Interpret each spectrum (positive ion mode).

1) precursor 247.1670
msms = [(124.0869,999,"C6H10N3+"),(225.0431,109),(135.1166,105),(121.1011,91),(247.1676,90,"C12H19N6+ (precursor)"),(107.0854,90,"C8H11+"),(95.0855,87,"C7H11+"),(93.0698,85,"C7H9+"),(57.0703,83,"C4H9+"),(149.1325,46),(81.0700,40,"C6H9+"),(125.0906,39),(136.0760,32),(159.1166,32),(171.0139,26),(109.1013,24),(226.8926,23),(173.0964,22)]
Which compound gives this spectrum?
The ion is C12H19N6+. (p = 0.98). RT 152 s.

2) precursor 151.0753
msms = [(105.0698,999,"C8H9+ (CH2O2 lost)"),(151.0753,773,"C9H11O2+ (precursor)"),(133.0647,537,"C9H9O+ (H2O lost)"),(95.0855,124,"C7H11+ (C2O2 lost)"),(79.0543,96,"C6H7+ (C3H4O2 lost)"),(123.0804,70,"C8H11O+ (CO lost)"),(103.0542,57,"C8H7+ (CH4O2 lost)"),(106.0731,57),(109.1012,50),(81.0699,43,"C6H9+ (C3H2O2 lost)"),(67.0545,35),(134.0682,33)]
What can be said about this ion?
Ion C9H11O2+, likely [M+H]+ of C9H10O2; structure open. (p = 0.96). RT 152 s.
Candidates for C9H10O2 [M+H]+, with the chance of each: Hydrocinnamic acid, O=C(O)CCc1ccccc1, p=30%; CC(=O)c1cc(C)ccc1O, p=5%; something else, p=65%

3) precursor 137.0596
msms = [(137.0597,999,"C8H9O2+ (precursor)"),(109.0648,302,"C7H9O+ (CO lost)"),(81.0700,299,"C6H9+ (C2O2 lost)"),(95.0854,251),(122.0725,207),(91.0542,191,"C7H7+ (CH2O2 lost)"),(109.1011,166),(119.0855,149),(67.0546,121,"C5H7+ (C3H2O2 lost)"),(79.0544,77,"C6H7+ (C2H2O2 lost)"),(70.9420,71),(111.9680,50),(119.0492,35,"C8H7O+ (H2O lost)"),(88.9525,30),(107.0490,30,"C7H7O+ (CH2O lost)"),(65.0389,28,"C5H5+ (C3H4O2 lost)"),(93.0698,25,"C7H9+ (CO2 lost)"),(55.9457,24)]
Identity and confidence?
The ion is C8H9O2+. (p = 1.00). RT 152 s.
Candidates for C8H8O2 [M+H]+, with the chance of each: Phenylacetic acid, O=C(O)Cc1ccccc1, p=10%; something else, p=90%

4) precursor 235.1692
msms = [(235.1692,999,"C15H23O2+ (precursor)"),(179.1065,277,"C11H15O2+ (C4H8 lost)"),(57.0703,214,"C4H9+"),(123.0440,16,"C7H7O2+"),(180.1098,16),(95.0857,14,"C7H11+"),(217.1951,10),(81.0700,10),(121.1012,6),(119.0853,6),(58.0737,6)]
What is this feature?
The ion is C15H23O2+. (p = 1.00). RT 153 s.

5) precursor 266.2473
msms = [(266.2473,999,"C17H32NO+ (precursor)"),(95.0854,129,"C7H11+"),(140.1069,124,"C8H14NO+"),(81.0699,106,"C6H9+"),(109.1012,92,"C8H13+"),(83.0855,91,"C6H11+"),(57.0703,82,"C4H9+"),(98.9838,69),(69.0700,65,"C5H9+"),(121.1009,64,"C9H13+"),(97.1010,58,"C7H13+"),(93.0697,53,"C7H9+"),(123.1166,47,"C9H15+"),(67.0544,42,"C5H7+"),(107.0851,42,"C8H11+"),(224.2003,41,"C14H26NO+ (C3H6 lost)"),(55.0546,25,"C4H7+"),(135.1165,23,"C10H15+")]
What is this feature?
The ion is C17H32NO+. (p = 0.95). RT 153 s.

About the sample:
Acquired on: Q Exactive
Study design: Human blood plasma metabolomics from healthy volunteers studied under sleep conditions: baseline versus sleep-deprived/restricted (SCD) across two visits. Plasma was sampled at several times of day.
Run details: run type: blank; method: C18 positive mode Q Exactive
Title: ONR Primary - Human-Plasma
Tags: GNPS, metabolomics, sleep, humans
